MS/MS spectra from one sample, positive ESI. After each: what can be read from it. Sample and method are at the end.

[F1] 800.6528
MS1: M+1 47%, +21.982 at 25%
Trace [0-10%]: 86.0971 [C5H12N+] | Dominant [70-100%]: 184.0735 [C5H15NO4P+]
Identity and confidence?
Likely formula C46H90NO7P ([M+H]+, ion C46H91NO7P+). Estimated probability 0.95. Observed at 11.6 min. CE 25.

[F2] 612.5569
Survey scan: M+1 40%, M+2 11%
Minor [10-30%]: 95.0859 [C7H11+] 100.0372 160.9674 183.9673 262.2543 [C18H32N+] 285.7960 311.2942 312.7268 341.2843 426.7726 512.0707 | Major [30-70%]: 577.5229 [C37H69O4+] | Dominant [70-100%]: 313.2743 [C19H37O3+] 339.2902 [C21H39O3+]
What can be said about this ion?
Level 3: DG 16:0_18:1 | C37H70O5 | [M+NH4]+. Observed at 11.7 min. CE 25.

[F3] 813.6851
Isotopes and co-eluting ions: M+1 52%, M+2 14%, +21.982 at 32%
Trace [0-10%]: 86.0971 [C5H12N+] | Dominant [70-100%]: 184.0734 [C5H15NO4P+]
Which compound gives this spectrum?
Likely formula C47H93N2O6P ([M+H]+, ion C47H94N2O6P+). Estimated probability 0.99. Observed at 11.7 min. CE 25.

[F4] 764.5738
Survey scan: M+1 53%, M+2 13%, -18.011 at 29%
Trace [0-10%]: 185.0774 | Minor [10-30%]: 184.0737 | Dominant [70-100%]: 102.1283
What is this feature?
Not annotated. Observed at 11.7 min. CE 25.

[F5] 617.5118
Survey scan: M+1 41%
Trace [0-10%]: 313.2747 [C19H37O3+] 335.2560 339.2895 [C19H40NaO3+] 361.2720 [C21H38NaO3+] | Dominant [70-100%]: 617.5117 [precursor]
What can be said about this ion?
Tentative composition C37H70NaO5+. Observed at 11.7 min. CE 25.

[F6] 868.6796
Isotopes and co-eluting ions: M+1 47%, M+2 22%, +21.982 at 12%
Trace [0-10%]: 86.0971 [C5H12N+] 207.9988 464.3414 868.6727 | Dominant [70-100%]: 184.0735 [C5H15NO4P+]
Which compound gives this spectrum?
Lipid: PC 42:3 (C50H94NO8P, [M+H]+). Observed at 12.0 min. CE 25.

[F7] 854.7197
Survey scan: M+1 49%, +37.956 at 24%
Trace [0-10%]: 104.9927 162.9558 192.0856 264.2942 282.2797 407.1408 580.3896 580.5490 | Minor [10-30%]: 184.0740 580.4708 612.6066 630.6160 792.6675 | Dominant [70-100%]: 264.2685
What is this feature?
Unassigned. Observed at 12.0 min. CE 25.

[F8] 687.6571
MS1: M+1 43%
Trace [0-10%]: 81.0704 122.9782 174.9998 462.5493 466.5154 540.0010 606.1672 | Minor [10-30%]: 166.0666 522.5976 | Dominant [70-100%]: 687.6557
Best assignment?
Not annotated. Observed at 12.1 min. CE 25.

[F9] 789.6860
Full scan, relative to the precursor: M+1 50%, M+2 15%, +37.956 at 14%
Trace [0-10%]: 86.0971 185.0769 | Dominant [70-100%]: 184.0734 [C5H15NO4P+]
What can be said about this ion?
SM 40:0;O2, C45H93N2O6P, [M+H]+; sphingomyelin by its class-specific fragments. Observed at 12.1 min. CE 25.

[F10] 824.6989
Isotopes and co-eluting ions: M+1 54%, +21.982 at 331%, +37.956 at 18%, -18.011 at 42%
Trace [0-10%]: 82.0664 82.9716 86.0971 146.9819 184.0735 186.8214 252.2690 [C17H34N+] 296.2938 512.7850 626.6188 641.6036 806.6815 812.9310 | Minor [10-30%]: 278.2848 [C19H36N+] 282.2797 [C18H36NO+] 644.6369 [C43H82NO2+] 765.5834 | Dominant [70-100%]: 264.2685
Annotation?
hexosylceramide; HexCer 18:1;O2/25:1; C49H93NO8; [M+H]+. Observed at 12.4 min. CE 25.

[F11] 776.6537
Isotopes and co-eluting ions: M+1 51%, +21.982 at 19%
Trace [0-10%]: 86.0971 [C5H12N+] 776.6488 [precursor] | Dominant [70-100%]: 184.0735 [C5H15NO4P+]
What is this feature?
Likely formula C44H90NO7P ([M+H]+, ion C44H91NO7P+). Estimated probability 0.99. Observed at 12.6 min. CE 25.

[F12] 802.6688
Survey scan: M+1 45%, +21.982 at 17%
Trace [0-10%]: 86.0971 | Dominant [70-100%]: 184.0736 [C5H15NO4P+]
What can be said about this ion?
Lipid: PC O-38:1 (C46H92NO7P, [M+H]+). Observed at 12.6 min. CE 25.

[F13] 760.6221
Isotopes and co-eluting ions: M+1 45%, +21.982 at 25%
Trace [0-10%]: 86.0970 [C5H12N+] 99.1174 | Minor [10-30%]: 85.1019 [C6H13+] | Major [30-70%]: 619.6023 | Dominant [70-100%]: 184.0735 [C5H15NO4P+]
Identity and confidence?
Ion formula C43H87NO7P+; adduct and structure open. Class: Glycerophospholipids. Estimated probability 0.98. Observed at 12.7 min. CE 25.

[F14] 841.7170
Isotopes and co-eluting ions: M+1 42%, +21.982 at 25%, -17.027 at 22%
Trace [0-10%]: 86.0970 | Dominant [70-100%]: 184.0735 [C5H15NO4P+]
What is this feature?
[M+H]+ of SM 44:2;O2, C49H97N2O6P (rule-based lipid annotation). Observed at 12.8 min. CE 25.

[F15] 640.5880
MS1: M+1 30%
Minor [10-30%]: 95.0861 [C7H11+] 109.1016 [C8H13+] 195.1705 311.2952 [C20H39O2+] 420.7008 529.6805 546.5102 | Dominant [70-100%]: 339.2901 [C21H39O3+] 341.3052 605.5510 640.5951 [precursor]
Best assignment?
Level 3: DG 18:0_18:1 | C39H74O5 | [M+NH4]+. Observed at 12.8 min. CE 25.

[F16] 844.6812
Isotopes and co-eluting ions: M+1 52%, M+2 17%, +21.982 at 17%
Trace [0-10%]: 86.0971 [C5H12N+] 844.6758 [precursor] | Dominant [70-100%]: 184.0735 [C5H15NO4P+]
Best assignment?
Likely formula C48H94NO8P ([M+H]+, ion C48H95NO8P+). Class: Glycerophospholipids. Estimated probability 1.00. Observed at 12.8 min. CE 25.

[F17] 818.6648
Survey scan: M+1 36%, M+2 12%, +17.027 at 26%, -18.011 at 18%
Trace [0-10%]: 86.0972 [C5H12N+] 186.0783 | Minor [10-30%]: 185.0771 | Dominant [70-100%]: 184.0735 [C5H15NO4P+]
What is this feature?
Level 3: PC 38:0 | C46H92NO8P | [M+H]+. Observed at 12.9 min. CE 25.

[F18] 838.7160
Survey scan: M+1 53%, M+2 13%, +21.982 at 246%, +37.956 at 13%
Trace [0-10%]: 86.0970 146.9821 252.2686 282.2780 292.2999 640.6372 642.6570 654.6224 820.6954 | Minor [10-30%]: 655.6196 658.6512 [C44H84NO2+] 779.6093 | Dominant [70-100%]: 264.2686
What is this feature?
[M+H]+ of HexCer 18:1;O2/26:1, C50H95NO8 (rule-based lipid annotation). Double-bond positions are not determined. Observed at 13.0 min. CE 25.

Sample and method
Species: Homo sapiens
Instrument: Thermo Q Exactive Orbitrap
Genotype: STBD1 knockdown (shSTBD1)
Method: positive ion mode
Medium: DMEM with 10% fetal bovine serum
Extract: methanol-chloroform lipid extraction
Material: renal cancer cells
Strain: RCC4
Dataset: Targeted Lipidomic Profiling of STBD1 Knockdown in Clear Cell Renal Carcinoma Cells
